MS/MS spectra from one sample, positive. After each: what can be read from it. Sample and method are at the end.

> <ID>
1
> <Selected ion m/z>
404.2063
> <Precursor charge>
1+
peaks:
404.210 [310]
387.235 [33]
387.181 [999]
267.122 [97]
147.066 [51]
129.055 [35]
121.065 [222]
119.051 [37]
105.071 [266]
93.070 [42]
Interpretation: Likely formula C22H26O6 ([M+NH4]+, ion C22H30NO6+). Retention 0.5 min.
Peak assignments: 404.210: C22H30NO6+ (precursor) | 387.181: C22H27O6+ (loss of NH3) | 267.122: C14H19O5+ (loss of C8H11NO) | 121.065: C8H9O+ | 93.070: C7H9+
Possible structures for C22H26O6 [M+NH4]+ (probability): Cc1ccc(C2OC3COC(c4ccc(C)cc4)OC3C(C(O)CO)O2)cc1, p=47% | Cc1cccc(C2OC3COC(c4cccc(C)c4)OC3C(C(O)CO)O2)c1, p=6% | Cc1ccccc1C1OC2COC(c3ccccc3C)OC2C(C(O)CO)O1, p=5% | Cc1ccc(C2OCC(C3OC(c4ccc(C)cc4)OC3C(O)CO)O2)cc1, p=4% | none of these, p=38%

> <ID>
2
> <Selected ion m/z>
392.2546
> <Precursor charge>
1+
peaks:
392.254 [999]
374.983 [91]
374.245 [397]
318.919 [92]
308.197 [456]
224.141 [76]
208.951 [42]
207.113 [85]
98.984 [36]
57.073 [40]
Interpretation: Likely formula C21H33N3O4 ([M+H]+, ion C21H34N3O4+). Likely class: Benzene and substituted derivatives. Retention 0.8 min.
Peak assignments: 392.254: C21H34N3O4+ (precursor) | 374.245: C21H32N3O3+ (loss of H2O) | 308.197: C16H26N3O3+ (loss of C5H8O) | 224.141: C13H20O3+• | 207.113: C11H15N2O2+ (loss of C10H19NO2)
Possible structures for C21H33N3O4 [M+H]+ (probability): CC(C)(C)C(=O)Nc1cc(NC(=O)C(C)(C)C)c(O)c(NC(=O)C(C)(C)C)c1 (in silico), p=4% | CC(C)CC(=O)Nc1cc(NC(=O)CC(C)C)c(O)c(NC(=O)CC(C)C)c1 (in silico), p=4% | CCCCC(=O)Nc1cc(NC(=O)CCCC)c(O)c(NC(=O)CCCC)c1 (in silico), p=3% | none of these, p=89%

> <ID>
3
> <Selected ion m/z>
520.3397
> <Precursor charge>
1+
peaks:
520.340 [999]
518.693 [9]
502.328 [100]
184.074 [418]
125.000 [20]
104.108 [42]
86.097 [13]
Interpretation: [M+H]+ of LPC 18:2, C26H50NO7P (rule-based lipid annotation). Retention 1.3 min.
Peak assignments: 520.340: C26H51NO7P+ (precursor) | 502.328: C26H49NO6P+ (loss of H2O) | 184.074: C5H15NO4P+ | 125.000: C2H6O4P+ | 104.108: C5H14NO+

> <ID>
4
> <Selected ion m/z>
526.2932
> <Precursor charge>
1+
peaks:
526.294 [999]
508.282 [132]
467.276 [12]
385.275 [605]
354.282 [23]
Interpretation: [M+H]+ of LPE 22:6, C27H44NO7P (rule-based lipid annotation). Retention 1.3 min.
Peak assignments: 526.294: C27H45NO7P+ (precursor) | 508.282: C27H43NO6P+ (loss of H2O) | 385.275: C25H37O3+ (loss of C2H8NO4P)

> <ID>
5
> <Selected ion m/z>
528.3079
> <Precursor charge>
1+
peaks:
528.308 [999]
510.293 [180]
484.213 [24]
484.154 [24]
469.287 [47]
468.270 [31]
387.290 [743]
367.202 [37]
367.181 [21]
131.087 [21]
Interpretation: lysophosphatidylethanolamine; LPE 22:5; C27H46NO7P; [M+H]+. Double-bond position and branching are not determined. Retention 1.5 min.
Peak assignments: 528.308: C27H47NO7P+ (precursor) | 387.290: C25H39O3+ (loss of C2H8NO4P) | 367.202: C20H32O4P+ (loss of C7H15NO3)

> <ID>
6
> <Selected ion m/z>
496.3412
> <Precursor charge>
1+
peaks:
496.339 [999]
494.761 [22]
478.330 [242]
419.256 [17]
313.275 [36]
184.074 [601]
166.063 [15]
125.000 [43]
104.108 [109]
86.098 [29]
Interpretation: LPC 16:0, C24H50NO7P, [M+H]+; lysophosphatidylcholine by its class-specific fragments. Retention 1.5 min.
Peak assignments: 496.339: C24H51NO7P+ (precursor) | 478.330: C24H49NO6P+ (loss of H2O) | 313.275: C19H37O3+ (loss of C5H14NO4P) | 184.074: C5H15NO4P+ | 125.000: C2H6O4P+ | 104.108: C5H14NO+

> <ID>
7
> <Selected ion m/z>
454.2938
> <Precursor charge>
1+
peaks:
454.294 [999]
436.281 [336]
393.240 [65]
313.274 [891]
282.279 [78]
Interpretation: lysophosphatidylethanolamine; LPE 16:0; C21H44NO7P; [M+H]+. Retention 1.6 min.
Peak assignments: 454.294: C21H45NO7P+ (precursor) | 436.281: C21H43NO6P+ (loss of H2O) | 393.240: C19H38O6P+ (loss of C2H7NO) | 313.274: C19H37O3+ (loss of C2H8NO4P) | 282.279: C18H36NO+ (loss of C3H9O6P)

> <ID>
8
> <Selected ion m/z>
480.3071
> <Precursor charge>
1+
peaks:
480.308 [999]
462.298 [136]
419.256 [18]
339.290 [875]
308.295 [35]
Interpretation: Lipid: LPE 18:1 (C23H46NO7P, [M+H]+). Retention 1.7 min.
Peak assignments: 480.308: C23H47NO7P+ (precursor) | 462.298: C23H45NO6P+ (loss of H2O) | 339.290: C21H39O3+ (loss of C2H8NO4P)

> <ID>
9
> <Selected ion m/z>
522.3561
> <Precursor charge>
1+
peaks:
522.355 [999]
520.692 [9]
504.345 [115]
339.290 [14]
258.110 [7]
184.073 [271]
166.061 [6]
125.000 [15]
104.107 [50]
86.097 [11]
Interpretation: [M+H]+ of LPC 18:1, C26H52NO7P (rule-based lipid annotation). Retention 1.8 min.
Peak assignments: 522.355: C26H53NO7P+ (precursor) | 504.345: C26H51NO6P+ (loss of H2O) | 339.290: C21H39O3+ (loss of C5H14NO4P) | 184.073: C5H15NO4P+ | 125.000: C2H6O4P+ | 104.107: C5H14NO+

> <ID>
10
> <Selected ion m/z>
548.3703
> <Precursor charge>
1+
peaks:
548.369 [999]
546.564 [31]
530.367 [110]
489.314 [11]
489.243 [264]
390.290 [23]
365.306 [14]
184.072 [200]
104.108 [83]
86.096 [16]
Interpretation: lysophosphatidylcholine; LPC 20:2; C28H54NO7P; [M+H]+. Retention 2.0 min.
Peak assignments: 548.369: C28H55NO7P+ (precursor) | 365.306: C23H41O3+ (loss of C5H14NO4P) | 184.072: C9H12O4+• | 86.096: C5H12N+

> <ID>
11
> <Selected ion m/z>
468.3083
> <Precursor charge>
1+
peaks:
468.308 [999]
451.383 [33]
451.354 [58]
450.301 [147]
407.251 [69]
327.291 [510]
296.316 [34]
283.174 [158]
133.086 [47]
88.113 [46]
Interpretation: [M+H]+ of LPE 17:0, C22H46NO7P (rule-based lipid annotation). Branching and the place of the chain on the backbone are not determined. Retention 2.0 min.
Peak assignments: 468.308: C22H47NO7P+ (precursor) | 450.301: C22H45NO6P+ (loss of H2O) | 327.291: C20H39O3+ (loss of C2H8NO4P) | 133.086: C6H13O3+

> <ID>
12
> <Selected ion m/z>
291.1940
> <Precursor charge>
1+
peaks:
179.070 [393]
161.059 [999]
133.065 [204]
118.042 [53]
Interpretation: C18H26O3, seen as [M+H]+. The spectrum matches Octinoxate, CCCCC(CC)COC(=O)C=Cc1ccc(OC)cc1 (MSI level 2). Retention 2.1 min.
Peak assignments: 179.070: C10H11O3+ (loss of C8H16) | 161.059: C10H9O2+ (loss of C8H18O) | 133.065: C9H9O+ (loss of C9H18O2)

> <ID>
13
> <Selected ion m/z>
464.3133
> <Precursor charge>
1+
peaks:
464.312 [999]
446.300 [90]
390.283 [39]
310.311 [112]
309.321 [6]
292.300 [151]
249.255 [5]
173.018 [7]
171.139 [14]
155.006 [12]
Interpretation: Lipid LPE O-18:2 (C23H46NO6P, [M+H]+); chains and positions are not fixed. Retention 2.1 min.
Peak assignments: 464.312: C23H47NO6P+ (precursor) | 310.311: C20H40NO+ (loss of C3H7O5P) | 292.300: C20H38N+ (loss of C3H9O6P)

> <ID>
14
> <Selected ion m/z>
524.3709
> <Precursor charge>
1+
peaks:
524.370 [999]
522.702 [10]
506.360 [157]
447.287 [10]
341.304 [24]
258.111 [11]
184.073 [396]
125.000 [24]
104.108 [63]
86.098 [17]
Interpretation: lysophosphatidylcholine; LPC 18:0; C26H54NO7P; [M+H]+. Retention 2.3 min.
Peak assignments: 524.370: C26H55NO7P+ (precursor) | 506.360: C26H53NO6P+ (loss of H2O) | 341.304: C21H41O3+ (loss of C5H14NO4P) | 184.073: C5H15NO4P+ | 125.000: C2H6O4P+ | 104.108: C5H14NO+

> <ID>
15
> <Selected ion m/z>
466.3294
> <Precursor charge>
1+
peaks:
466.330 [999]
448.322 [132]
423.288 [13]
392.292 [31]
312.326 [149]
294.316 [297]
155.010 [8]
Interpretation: Likely formula C23H48NO6P ([M+H]+, ion C23H49NO6P+). Retention 2.9 min.
Peak assignments: 466.330: C23H49NO6P+ (precursor) | 423.288: C21H44O6P+ (loss of C2H5N) | 392.292: C20H43NO4P+ (loss of C3H6O2) | 312.326: C20H42NO+ (loss of C3H7O5P) | 294.316: C20H40N+ (loss of C3H9O6P)

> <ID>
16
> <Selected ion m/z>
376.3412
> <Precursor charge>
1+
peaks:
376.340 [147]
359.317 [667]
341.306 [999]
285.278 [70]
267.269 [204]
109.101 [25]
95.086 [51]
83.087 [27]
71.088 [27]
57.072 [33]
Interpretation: Likely formula C21H42O4 ([M+NH4]+, ion C21H46NO4+). Likely class: Glycerolipids. Retention 3.6 min.
Peak assignments: 376.340: C21H46NO4+ (precursor) | 359.317: C21H43O4+ (loss of NH3) | 341.306: C21H41O3+ (loss of H2O + NH3) | 285.278: C18H37O2+ (loss of C3H9NO2) | 267.269: C18H35O+ (loss of C3H11NO3) | 95.086: C7H11+

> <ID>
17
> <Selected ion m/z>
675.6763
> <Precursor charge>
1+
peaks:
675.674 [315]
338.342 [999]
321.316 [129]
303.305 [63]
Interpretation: Ion formula C44H87N2O2+; adduct and structure open. Likely class: Fatty Acyls. Retention 4.5 min.
Peak assignments: 675.674: C44H87N2O2+ (precursor) | 338.342: C22H44NO+ | 321.316: C22H41O+ | 303.305: C22H39+

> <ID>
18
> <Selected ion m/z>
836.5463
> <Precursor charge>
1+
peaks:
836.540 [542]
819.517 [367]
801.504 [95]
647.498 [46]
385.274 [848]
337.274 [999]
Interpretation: Likely formula C46H75O10P ([M+NH4]+, ion C46H79NO10P+). Retention 4.5 min.
Peak assignments: 836.540: C46H79NO10P+ (precursor) | 819.517: C46H76O10P+ (loss of NH3) | 801.504: C46H74O9P+ (loss of H2O + NH3) | 385.274: C25H37O3+ | 337.274: C21H37O3+

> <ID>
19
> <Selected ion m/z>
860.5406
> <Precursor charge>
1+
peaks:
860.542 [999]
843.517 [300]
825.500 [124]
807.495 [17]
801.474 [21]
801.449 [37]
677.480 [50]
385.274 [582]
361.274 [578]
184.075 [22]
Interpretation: Tentative composition C48H79NO10P+. Retention 4.5 min.
Peak assignments: 860.542: C48H79NO10P+ (precursor) | 843.517: C48H76O10P+ (loss of NH3) | 677.480: C43H65O6+ (loss of C5H14NO4P) | 361.274: C23H37O3+

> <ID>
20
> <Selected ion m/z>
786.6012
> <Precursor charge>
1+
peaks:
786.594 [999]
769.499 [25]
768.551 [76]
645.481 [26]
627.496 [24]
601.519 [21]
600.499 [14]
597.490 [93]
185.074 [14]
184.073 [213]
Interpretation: Lipid: PC 36:2 (C44H84NO8P, [M+H]+). Retention 4.9 min.
Peak assignments: 786.594: C44H85NO8P+ (precursor) | 627.496: C33H72O8P+ (loss of C11H13N) | 601.519: C39H69O4+ (loss of C5H16NO4P) | 184.073: C5H15NO4P+

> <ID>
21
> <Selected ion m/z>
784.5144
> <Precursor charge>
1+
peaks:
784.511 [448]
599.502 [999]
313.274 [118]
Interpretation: phosphatidylserine; PS 36:4; C42H74NO10P; [M+H]+. Retention 5.2 min.
Peak assignments: 784.511: C42H75NO10P+ (precursor) | 599.502: C39H67O4+ (loss of C3H8NO6P) | 313.274: C19H37O3+

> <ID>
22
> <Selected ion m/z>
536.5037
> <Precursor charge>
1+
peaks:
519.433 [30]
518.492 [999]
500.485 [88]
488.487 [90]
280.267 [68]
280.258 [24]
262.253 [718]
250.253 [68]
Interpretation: Likely formula C34H65NO3 ([M+H]+, ion C34H66NO3+). Likely class: Sphingolipids. Retention 5.2 min.
Peak assignments: 518.492: C34H64NO2+ (loss of H2O) | 500.485: C34H62NO+ (loss of 2 H2O) | 262.253: C18H32N+ | 250.253: C17H32N+

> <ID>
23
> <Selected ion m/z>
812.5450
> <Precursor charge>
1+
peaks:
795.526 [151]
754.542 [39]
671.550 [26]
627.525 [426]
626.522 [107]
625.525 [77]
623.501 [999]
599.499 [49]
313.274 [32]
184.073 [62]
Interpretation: PG 38:6, C44H75O10P, [M+NH4]+; phosphatidylglycerol (or its isomer BMP) by its class-specific fragments. Retention 5.2 min.

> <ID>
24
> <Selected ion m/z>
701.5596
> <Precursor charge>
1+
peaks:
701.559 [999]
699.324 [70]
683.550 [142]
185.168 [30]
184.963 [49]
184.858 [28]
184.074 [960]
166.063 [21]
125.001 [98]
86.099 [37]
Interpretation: SM 34:2;O2, C39H77N2O6P, [M+H]+; sphingomyelin by its class-specific fragments. Retention 5.3 min.
Peak assignments: 701.559: C39H78N2O6P+ (precursor) | 683.550: C39H76N2O5P+ (loss of H2O) | 184.074: C5H15NO4P+

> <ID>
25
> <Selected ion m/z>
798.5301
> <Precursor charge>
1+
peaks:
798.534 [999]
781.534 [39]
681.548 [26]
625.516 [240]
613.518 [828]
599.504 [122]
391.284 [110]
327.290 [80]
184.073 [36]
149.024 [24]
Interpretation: PS 37:4, C43H76NO10P, [M+H]+; phosphatidylserine by its class-specific fragments. Retention 5.6 min.
Peak assignments: 798.534: C43H77NO10P+ (precursor) | 613.518: C40H69O4+ (loss of C3H8NO6P) | 599.504: C39H67O4+ (loss of C4H10NO6P) | 391.284: C24H39O4+ | 327.290: C20H39O3+

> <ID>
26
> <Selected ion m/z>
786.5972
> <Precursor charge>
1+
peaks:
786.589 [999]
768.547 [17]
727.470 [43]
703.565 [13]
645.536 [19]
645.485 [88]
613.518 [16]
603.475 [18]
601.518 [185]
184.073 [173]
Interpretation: phosphatidylcholine; PC 36:2; C44H84NO8P; [M+H]+. Retention 5.7 min.
Peak assignments: 703.565: C40H80O7P+ (loss of C4H5NO) | 645.536: C41H74O3P+ (loss of C3H11NO5) | 645.485: C36H70O7P+ (loss of C8H15NO) | 603.475: C34H68O6P+ (loss of C10H17NO2) | 601.518: C39H69O4+ (loss of C5H16NO4P) | 184.073: C5H15NO4P+

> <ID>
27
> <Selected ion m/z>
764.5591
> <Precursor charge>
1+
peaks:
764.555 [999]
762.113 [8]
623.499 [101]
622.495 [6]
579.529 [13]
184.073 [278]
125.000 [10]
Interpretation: ether phosphatidylcholine; PC O-36:6; C44H78NO7P; [M+H]+. Retention 5.8 min.
Peak assignments: 764.555: C44H79NO7P+ (precursor) | 184.073: C5H15NO4P+

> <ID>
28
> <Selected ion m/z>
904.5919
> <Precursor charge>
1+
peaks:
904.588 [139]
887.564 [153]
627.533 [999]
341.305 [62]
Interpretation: Likely formula C47H83O13P ([M+NH4]+, ion C47H87NO13P+). Likely class: Glycerophospholipids. Retention 5.8 min.
Peak assignments: 904.588: C47H87NO13P+ (precursor) | 887.564: C47H84O13P+ (loss of NH3) | 627.533: C41H71O4+ | 341.305: C21H41O3+

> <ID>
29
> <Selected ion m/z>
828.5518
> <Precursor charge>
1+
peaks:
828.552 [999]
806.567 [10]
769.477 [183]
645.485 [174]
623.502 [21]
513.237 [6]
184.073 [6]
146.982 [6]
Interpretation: Likely formula C46H80NO8P ([M+Na]+, ion C46H80NNaO8P+). Likely class: Glycerophospholipids. Retention 6.1 min.
Peak assignments: 828.552: C46H80NNaO8P+ (precursor) | 769.477: C43H71NaO8P+ (loss of C3H9N)

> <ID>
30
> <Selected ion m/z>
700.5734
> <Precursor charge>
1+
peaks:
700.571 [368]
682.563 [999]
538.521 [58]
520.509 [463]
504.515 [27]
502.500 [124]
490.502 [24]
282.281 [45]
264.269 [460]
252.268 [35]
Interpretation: Head-group and chain ions give hexosylceramide: HexCer 18:1;O2/16:0, C40H77NO8, [M+H]+. Retention 6.1 min.
Peak assignments: 700.571: C40H78NO8+ (precursor) | 682.563: C40H76NO7+ (loss of H2O) | 538.521: C34H68NO3+ (loss of C6H10O5) | 520.509: C34H66NO2+ (loss of C6H12O6) | 502.500: C34H64NO+ (loss of C6H14O7) | 282.281: C18H36NO+ | 264.269: C18H34N+

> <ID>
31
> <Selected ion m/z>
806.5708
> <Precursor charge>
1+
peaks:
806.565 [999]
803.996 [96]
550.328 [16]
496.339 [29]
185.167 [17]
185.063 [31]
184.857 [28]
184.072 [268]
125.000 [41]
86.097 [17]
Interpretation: Fragments are those of a phosphatidylcholine. Mass fits PC 38:6, C46H80NO8P, as [M+H]+. Retention 6.1 min.
Peak assignments: 806.565: C46H81NO8P+ (precursor) | 550.328: C30H49NO6P+ | 496.339: C24H51NO7P+ | 184.072: C9H12O4+• | 125.000: C2H6O4P+ | 86.097: C5H12N+

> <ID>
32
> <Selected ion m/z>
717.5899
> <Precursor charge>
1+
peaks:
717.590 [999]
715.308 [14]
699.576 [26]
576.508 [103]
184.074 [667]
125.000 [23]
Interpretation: SM 35:1;O2, C40H81N2O6P, [M+H]+; sphingomyelin by its class-specific fragments. Retention 6.2 min.
Peak assignments: 717.590: C40H82N2O6P+ (precursor) | 184.074: C5H15NO4P+

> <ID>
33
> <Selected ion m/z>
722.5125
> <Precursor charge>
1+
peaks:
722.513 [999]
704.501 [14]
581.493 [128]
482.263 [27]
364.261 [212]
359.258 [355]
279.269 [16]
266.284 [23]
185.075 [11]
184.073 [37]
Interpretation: Ion formula C41H73NO7P+; adduct and structure open. Likely class: Glycerophospholipids. Retention 6.2 min.
Peak assignments: 722.513: C41H73NO7P+ (precursor) | 704.501: C41H71NO6P+ (loss of H2O) | 581.493: C39H65O3+ (loss of C2H8NO4P) | 364.261: C18H39NO4P+ | 359.258: C23H35O3+ | 279.269: C19H35O+ | 266.284: C18H36N+ | 184.073: C5H15NO4P+

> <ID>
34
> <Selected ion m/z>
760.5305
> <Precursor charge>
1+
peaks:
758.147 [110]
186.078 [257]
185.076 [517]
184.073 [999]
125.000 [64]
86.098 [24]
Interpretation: ether phosphatidylcholine; PC O-36:8; C44H74NO7P; [M+H]+. Retention 6.3 min.
Peak assignments: 184.073: C5H15NO4P+ | 125.000: C2H6O4P+

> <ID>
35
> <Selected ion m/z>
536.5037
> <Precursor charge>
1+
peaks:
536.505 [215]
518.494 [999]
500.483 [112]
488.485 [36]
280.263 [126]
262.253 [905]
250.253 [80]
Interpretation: Likely formula C34H65NO3 ([M+H]+, ion C34H66NO3+). Likely class: Sphingolipids. Retention 6.3 min.
Peak assignments: 536.505: C34H66NO3+ (precursor) | 518.494: C34H64NO2+ (loss of H2O) | 500.483: C34H62NO+ (loss of 2 H2O) | 280.263: C18H34NO+ | 262.253: C18H32N+ | 250.253: C17H32N+

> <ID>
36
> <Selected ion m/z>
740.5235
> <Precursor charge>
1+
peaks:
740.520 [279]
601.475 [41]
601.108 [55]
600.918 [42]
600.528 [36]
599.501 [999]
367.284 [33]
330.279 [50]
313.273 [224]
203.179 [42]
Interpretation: Level 3: PE 36:4 | C41H74NO8P | [M+H]+. Retention 6.4 min.
Peak assignments: 740.520: C41H75NO8P+ (precursor) | 601.475: C38H66O3P+ (loss of C3H9NO5) | 599.501: C39H67O4+ (loss of C2H8NO4P) | 330.279: C22H36NO+ | 313.273: C19H37O3+ | 203.179: C15H23+

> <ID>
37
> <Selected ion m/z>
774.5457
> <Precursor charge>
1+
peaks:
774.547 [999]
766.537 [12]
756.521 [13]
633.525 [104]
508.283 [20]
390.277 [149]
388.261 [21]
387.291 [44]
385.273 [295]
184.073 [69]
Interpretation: Ion formula C45H77NO7P+; adduct and structure open. Likely class: Glycerophospholipids. Retention 6.4 min.
Peak assignments: 774.547: C45H77NO7P+ (precursor) | 633.525: C43H69O3+ (loss of C2H8NO4P) | 508.283: C27H43NO6P+ | 390.277: C20H41NO4P+ | 388.261: C20H39NO4P+ | 387.291: C25H39O3+ | 184.073: C5H15NO4P+

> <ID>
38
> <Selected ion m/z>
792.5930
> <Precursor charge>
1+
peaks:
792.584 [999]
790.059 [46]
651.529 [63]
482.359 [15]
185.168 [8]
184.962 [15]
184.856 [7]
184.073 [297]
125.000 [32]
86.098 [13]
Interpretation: ether phosphatidylcholine; PC O-38:6; C46H82NO7P; [M+H]+. Sum composition; the individual chains are not resolved. Retention 6.5 min.
Peak assignments: 792.584: C46H83NO7P+ (precursor) | 482.359: C24H53NO6P+ | 184.073: C5H15NO4P+ | 125.000: C2H6O4P+

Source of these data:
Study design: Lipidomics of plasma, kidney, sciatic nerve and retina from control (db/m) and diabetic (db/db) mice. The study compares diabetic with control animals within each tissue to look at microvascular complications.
This injection: run type: pooled QC
Title: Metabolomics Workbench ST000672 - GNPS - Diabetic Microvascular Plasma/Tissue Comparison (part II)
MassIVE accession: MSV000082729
